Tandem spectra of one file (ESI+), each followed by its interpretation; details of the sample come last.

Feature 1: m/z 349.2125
86.0970 99 C5H12N+
91.0547 8 C7H7+
118.0865 6 C5H12NO2+
120.0810 100 C8H10N+
132.1021 11 C6H14NO2+
156.1385 6 C9H18NO+ (loss of C10H11NO3)
166.0861 4 C9H12NO2+ (loss of C10H17NO2)
184.1332 3
190.1227 61 C12H16NO+ (loss of C7H13NO3)
204.1384 52 C13H18NO+ (loss of C6H11NO3)
218.1176 22 C13H16NO2+ (loss of C6H13NO2)
232.1332 18 C14H18NO2+ (loss of C5H11NO2)
234.0865 3
236.1253 3
250.1047 3
What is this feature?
C19H29N2O4+; most likely C19H28N2O4 as [M+H]+. No structure assigned. Likely class: Carboxylic acids and derivatives. Estimated probability 1.00. Retention 5.4 min.

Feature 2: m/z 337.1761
178.1225 2
223.1078 3
245.1649 21 C15H21N2O+ (loss of C2H4O4)
263.1755 2
291.1703 100 C16H23N2O3+ (loss of CH2O2)
319.1649 4 C17H23N2O4+ (loss of H2O)
337.1755 65 C17H25N2O5+ precursor
Which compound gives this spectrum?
C17H25N2O5+; most likely C17H24N2O5 as [M+H]+. No structure assigned. Estimated probability 0.91. Retention 5.5 min.

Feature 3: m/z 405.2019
86.0969 9 C5H12N+
107.0494 15 C7H7O+
114.0554 4 C5H8NO2+
120.0810 6 C8H10N+
131.0492 18 C9H7O+
141.0660 5 C6H9N2O2+
149.0601 8 C9H9O2+
177.0886 5
195.1131 8 C10H15N2O2+
200.1069 12 C13H14NO+
209.1284 7 C11H17N2O2+ (loss of C10H12O4)
211.1444 7 C11H19N2O2+ (loss of C10H10O4)
228.1017 23 C14H14NO2+ (loss of C7H15NO4)
229.1543 8 C11H21N2O3+ (loss of C10H8O3)
246.1122 100 C14H16NO3+ (loss of C7H13NO3)
274.1072 86 C15H16NO4+ (loss of C6H13NO2)
387.1915 38 C21H27N2O5+ (loss of H2O)
405.2054 5 C21H29N2O6+ precursor
Annotation?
Ion formula probably C21H29N2O6+. Estimated probability 0.60. Retention 4.9 min.

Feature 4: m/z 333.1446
91.0545 2
128.0621 6
130.0499 9 C5H8NO3+
131.0855 23 C10H11+
141.0697 3
143.0854 3
159.0804 22 C11H11O+ (loss of C6H10N2O4)
187.0752 100 C12H11O2+ (loss of C5H10N2O3)
216.1017 2
270.1122 4
316.1176 5 C17H18NO5+ (loss of NH3)
Annotation?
The ion is C17H21N2O5+. Likely class: Carboxylic acids and derivatives. Estimated probability 0.98. Retention 4.9 min.

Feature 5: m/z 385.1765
86.0970 20 C5H12N+
140.1434 16 C9H18N+
141.1471 13
194.0969 14 C14H12N+ (loss of C7H13NO5)
198.0915 15 C13H12NO+ (loss of C8H13NO4)
240.1015 22 C15H14NO2+ (loss of C6H11NO3)
240.1956 11
240.2158 14
244.0971 11 C14H14NO3+ (loss of C7H11NO2)
250.0864 44 C16H12NO2+ (loss of C5H13NO3)
258.1126 46 C15H16NO3+ (loss of C6H9NO2)
268.0968 11 C16H14NO3+ (loss of C5H11NO2)
286.1069 17 C16H16NO4+ (loss of C5H9NO)
321.1592 19 C20H21N2O2+ (loss of CH2O2 + H2O)
339.1697 23 C20H23N2O3+ (loss of CH2O2)
340.1643 13
367.1653 100 C21H23N2O4+ (loss of H2O)
385.1761 77 C21H25N2O5+ precursor
What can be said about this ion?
The ion is C21H25N2O5+. Estimated probability 0.93. Retention 5.2 min.

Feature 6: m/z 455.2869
86.0970 32 C5H12N+
129.0659 16 C5H9N2O2+
181.1335 19 C10H17N2O+
183.1128 11 C9H15N2O2+
193.1336 21 C11H17N2O+
197.1284 35 C10H17N2O2+
211.1077 28 C10H15N2O3+
221.1285 19 C12H17N2O2+
225.1233 100 C11H17N2O3+
227.1177 23 C14H15N2O+
255.1128 26
279.1701 12 C15H23N2O3+ (loss of C7H16N2O3)
283.1075 9
296.1968 68 C15H26N3O3+ (loss of C7H13NO3)
310.2123 45 C16H28N3O3+ (loss of C6H11NO3)
324.1917 17 C16H26N3O4+ (loss of C6H13NO2)
338.2076 11 C17H28N3O4+ (loss of C5H11NO2)
414.2026 9
Identity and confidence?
The ion is C22H39N4O6+. Estimated probability 0.99. Retention 5.1 min.

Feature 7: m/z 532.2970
86.0970 30
126.0222 41 C2H8NO3S+
157.1014 12 C12H13+
197.1323 8 C15H17+
208.0641 19 C7H14NO4S+
209.1326 17 C16H17+
211.1480 9 C16H19+
225.1642 7 C17H21+
227.1433 18 C16H19O+
231.1706 10
235.1481 13 C18H19+
253.1587 13 C18H21O+
317.2267 37 C24H29+
335.2369 99 C24H31O+ (loss of C2H15NO7S)
353.2484 13 C24H33O2+ (loss of C2H13NO6S)
367.2229 19
460.2518 100 C26H38NO4S+ (loss of H8O4)
478.2626 51 C26H40NO5S+ (loss of 3 H2O)
What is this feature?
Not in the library, but it fragments like a known compound (CC(CCC(=O)NCCS(=O)(=O)O)C1CCC2C3C(O)CC4CC(=O)CCC4(C)C3CC(O)C12C) offset by +18.0106 = +H2O. Ion formula C26H46NO8S+. The formula is firmer than the structure. Retention 5.7 min.

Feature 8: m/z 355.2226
82.0657 2
86.0970 8 C5H12N+
128.0708 19 C6H10NO2+
140.0706 3
142.0864 5 C7H12NO2+
150.1278 10 C10H16N+
164.1435 2
196.1334 100 C11H18NO2+ (loss of C7H13NO3)
210.1490 16 C12H20NO2+ (loss of C6H11NO3)
309.2173 14 C17H29N2O3+ (loss of CH2O2)
What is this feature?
C18H31N2O5+; most likely C18H30N2O5 as [M+H]+. No structure assigned. Estimated probability 0.93. Retention 5.7 min.

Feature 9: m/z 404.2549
86.0969 2
140.1433 2
143.0852 2
160.1122 100 C11H14N+
188.1435 9 C13H18N+
245.1280 3
259.1806 87 C16H23N2O+ (loss of C6H11NO3)
287.1755 26 C17H23N2O2+ (loss of C5H11NO2)
287.2114 8 C18H27N2O+ (loss of C4H7NO3)
305.1859 4 C17H25N2O3+ (loss of C5H9NO)
363.1893 5
404.2557 8 C22H34N3O4+ precursor
What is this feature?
The ion is C22H34N3O4+. Another ion of the same compound would help confirm this. Estimated probability 0.94. Retention 5.7 min.

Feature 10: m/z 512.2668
86.0970 31 C5H12N+
120.0810 20 C8H10N+
126.0221 18 C2H8NO3S+
159.1168 10 C12H15+
195.1165 11 C15H15+
197.1329 11 C15H17+
209.1327 8 C16H17+
211.1486 7 C16H19+
223.1477 9 C17H19+
243.1382 9 C16H19O2+
305.2262 45 C23H29+
323.2369 50 C23H31O+ (loss of C3H11NO6S)
333.2211 31 C24H29O+ (loss of C2H13NO6S)
351.2319 100 C24H31O2+ (loss of C2H11NO5S)
369.2425 69 C24H33O3+ (loss of C2H9NO4S)
387.2533 16 C24H35O4+ (loss of C2H7NO3S)
494.2568 32 C26H40NO6S+ (loss of H2O)
512.2698 53 C26H42NO7S+ precursor
Annotation?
The ion is C26H42NO7S+. Likely class: Steroids and steroid derivatives. Estimated probability 0.99. Retention 5.1 min.

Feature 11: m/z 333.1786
86.0970 9 C5H12N+
91.0547 4
120.0812 3
140.1435 4
174.1033 2
174.1277 31 C12H16N+ (loss of C4H10NNaO4)
186.1489 15 C10H20NO2+ (loss of C6H6NNaO2)
187.0754 6
192.1137 11 C12H16O2+•
219.1246 3
220.0919 2
220.1098 9
220.1331 100 C13H18NO2+ (loss of C3H8NNaO2)
230.1517 6 C13H21NNaO+ (loss of C3H5NO3)
274.1412 9 C14H21NNaO3+ (loss of C2H5NO)
287.1865 16
289.2020 4
333.1794 59 C16H26N2NaO4+ precursor
Best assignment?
The ion is C16H26N2NaO4+. Another ion of the same compound would help confirm this. Estimated probability 0.96. Retention 5.3 min.

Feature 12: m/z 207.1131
82.0658 4 C5H8N+ (loss of C6H7NO2)
86.0970 35 C5H12N+ (loss of C6H3NO2)
91.0549 5 C7H7+ (loss of C4H8N2O2)
92.0580 5
112.0398 8 C5H6NO2+ (loss of C6H9N)
115.9646 4
120.0810 23 C8H10N+ (loss of C3H5NO2)
139.0503 86 C6H7N2O2+ (loss of C5H8)
140.0343 35
151.0503 8 C7H7N2O2+ (loss of C4H8)
152.0655 5
161.0699 4
165.0660 16 C8H9N2O2+ (loss of C3H6)
166.0862 4 C9H12NO2+ (loss of C2H3N)
177.0888 4
179.1180 51 C10H15N2O+ (loss of CO)
189.1026 6 C11H13N2O+ (loss of H2O)
207.1131 100 C11H15N2O2+ precursor
What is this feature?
The ion is C11H15N2O2+. Estimated probability 0.98. Retention 5.6 min.

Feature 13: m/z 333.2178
86.0970 9 C5H12N+
105.0703 5 C8H9+
119.0732 2
120.0810 4
132.0809 5 C9H10N+
140.1434 4 C9H18N+ (loss of C10H11NO3)
174.1279 8 C12H16N+ (loss of C7H13NO3)
178.0864 3
186.1489 20 C10H20NO2+ (loss of C9H9NO)
188.1435 23 C13H18N+ (loss of C6H11NO3)
206.1538 2
220.1331 6 C13H18NO2+ (loss of C6H11NO)
234.1489 100 C14H20NO2+ (loss of C5H9NO)
260.1259 3
333.2192 9 C19H29N2O3+ precursor
What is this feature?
Ion formula probably C19H29N2O3+. Estimated probability 0.83. Retention 5.7 min.

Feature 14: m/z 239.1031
86.0970 3
108.0447 13 C6H6NO+ (loss of C5H9NO3)
112.0396 3
140.0342 6 C6H6NO3+ (loss of C5H9NO)
175.0866 9 C10H11N2O+ (loss of CH2O2 + H2O)
193.0973 100 C10H13N2O2+ (loss of CH2O2)
197.1286 4
198.1319 17
239.1027 6 C11H15N2O4+ precursor
Identity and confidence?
C11H15N2O4+; most likely C11H14N2O4 as [M+H]+. No structure assigned. Estimated probability 0.99. Retention 5.0 min.
Ranked candidates for C11H14N2O4 [M+H]+: CC(C)C(NC(=O)c1ncccc1O)C(=O)O (in silico): 0.20; CC(C)C(NC(=O)c1ccc[nH]c1=O)C(=O)O: 0.16; not listed: 0.64

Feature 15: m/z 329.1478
86.0606 5 C4H8NO+
86.0970 10 C5H12N+
113.0712 4 C5H9N2O+
120.0809 2 C8H10N+
124.1124 2
136.0758 2 C8H10NO+ (loss of C8H12NNaO3)
153.1387 14 C9H17N2+ (loss of C7H5NaO4)
170.1177 10 C9H16NO2+ (loss of C7H6NNaO2)
170.1541 6 C10H20NO+ (loss of C6H2NNaO3)
181.1336 38 C10H17N2O+ (loss of C6H5NaO3)
182.0791 3 C7H13NNaO3+ (loss of C9H9NO)
209.1286 3 C11H17N2O2+ (loss of C5H5NaO2)
216.0632 54 C10H11NNaO3+ (loss of C6H11NO)
227.1391 37 C11H19N2O3+ (loss of C5H3NaO)
283.1446 2
283.2023 4
311.1365 2
329.1473 100 C16H22N2NaO4+ precursor
Best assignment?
C16H22N2NaO4+; most likely C16H22N2O4 as [M+Na]+. No structure assigned. Estimated probability 0.97. Retention 4.9 min.

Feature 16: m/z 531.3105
126.0221 21 C2H8NO3S+
199.1482 9 C15H19+
208.0637 6 C7H14NO4S+
209.1326 10
225.1637 5 C17H21+
227.1430 21 C16H19O+
235.1481 16
253.1586 18
307.2420 6
317.2264 36
335.2370 100
353.2475 30
371.2585 5 C24H35O3+ (loss of C2H12N2O4S)
378.1732 8
460.2518 45 C26H38NO4S+ (loss of H9NO3)
478.2624 65 C26H40NO5S+ (loss of 2 H2O + NH3)
496.2730 80 C26H42NO6S+ (loss of H2O + NH3)
514.2838 17 C26H44NO7S+ (loss of NH3)
Which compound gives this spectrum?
C26H47N2O7S+; most likely C26H43NO7S as [M+NH4]+. No structure assigned. Estimated probability 0.98. Retention 5.5 min.
Ranked candidates for C26H43NO7S [M+NH4]+: 7-oxo-taurodeoxycholate, CC(CCC(=O)NCCS(=O)(=O)O)C1CCC2C3C(=O)CC4CC(O)CCC4(C)C3CC(O)C12C: 0.44; not listed: 0.56

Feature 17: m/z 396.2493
86.0970 9 C5H12N+
150.0913 10 C9H12NO+
152.1070 100 C9H14NO+
154.1224 4
167.1180 7 C9H15N2O+
180.1020 71 C10H14NO2+
195.0763 3
217.1548 4 C10H21N2O3+ (loss of C10H13NO2)
219.1131 4
237.1237 10 C12H17N2O3+ (loss of C8H17NO2)
237.1599 14 C13H21N2O2+ (loss of C7H13NO3)
251.1758 16 C14H23N2O2+ (loss of C6H11NO3)
265.1186 6 C13H17N2O4+ (loss of C7H17NO)
265.1546 4
279.1703 20 C15H23N2O3+ (loss of C5H11NO2)
304.1071 3
350.2123 3
396.2490 6 C20H34N3O5+ precursor
What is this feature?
Formula only (level 4): C20H33N3O5, [M+H]+. Retention 5.3 min.

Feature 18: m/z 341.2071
82.0657 3
86.0970 8 C5H12N+
95.0861 2
96.0812 3
99.0445 3
110.0603 3
128.0708 35 C6H10NO2+
136.1122 12 C9H14N+
140.0706 4
150.1278 6 C10H16N+ (loss of C7H13NO5)
164.1070 4
182.1177 100 C10H16NO2+ (loss of C7H13NO3)
192.1019 2
196.1333 64 C11H18NO2+ (loss of C6H11NO3)
210.1124 6 C11H16NO3+ (loss of C6H13NO2)
295.2016 26 C16H27N2O3+ (loss of CH2O2)
323.1969 3
341.2068 9 C17H29N2O5+ precursor
What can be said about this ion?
C17H29N2O5+; most likely C17H28N2O5 as [M+H]+. No structure assigned. Estimated probability 0.85. Retention 5.3 min.

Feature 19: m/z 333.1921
147.0916 3 C9H11N2+ (loss of C8H14N2O3)
174.1025 19 C10H12N3+ (loss of C7H13NO3)
187.0754 4 C12H11O2+ (loss of C5H14N4O)
192.1131 53 C10H14N3O+ (loss of C7H11NO2)
201.1133 2
219.1240 6 C11H15N4O+ (loss of C6H10O2)
220.1080 53 C11H14N3O2+ (loss of C6H11NO)
269.1758 4 C16H21N4+ (loss of CH2O2 + H2O)
287.1864 80 C16H23N4O+ (loss of CH2O2)
289.2021 4 C16H25N4O+ (loss of CO2)
333.1919 100 C17H25N4O3+ precursor
Annotation?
C17H25N4O3+; most likely C17H24N4O3 as [M+H]+. No structure assigned. Estimated probability 0.88. Retention 5.1 min.

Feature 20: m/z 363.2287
86.0970 100 C5H12N+
91.0548 3 C7H7+
105.0339 6
118.0865 7
120.0811 89 C8H10N+
132.1021 12 C6H14NO2+
166.0864 16 C9H12NO2+ (loss of C11H19NO2)
170.1540 20 C10H20NO+ (loss of C10H11NO3)
198.1490 12 C11H20NO2+ (loss of C9H11NO2)
204.1017 2
204.1384 39 C13H18NO+ (loss of C7H13NO3)
218.1177 2
232.1335 13 C14H18NO2+ (loss of C6H13NO2)
266.1364 2
Best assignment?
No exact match. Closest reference: Phe-C6:0, CCCCCC(=O)NC(Cc1ccccc1)C(=O)O ([M+H]+ 264.1594), shifted by +99.0684 (+C5H9NO). Formula C20H30N2O4, [M+H]+. The scaffold is a hypothesis. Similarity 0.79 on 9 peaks. Retention 5.7 min.

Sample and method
MS platform: Q Exactive
Medium: iron-free medium
Run type: medium control
Extract: PPL SPE, not acidified
Data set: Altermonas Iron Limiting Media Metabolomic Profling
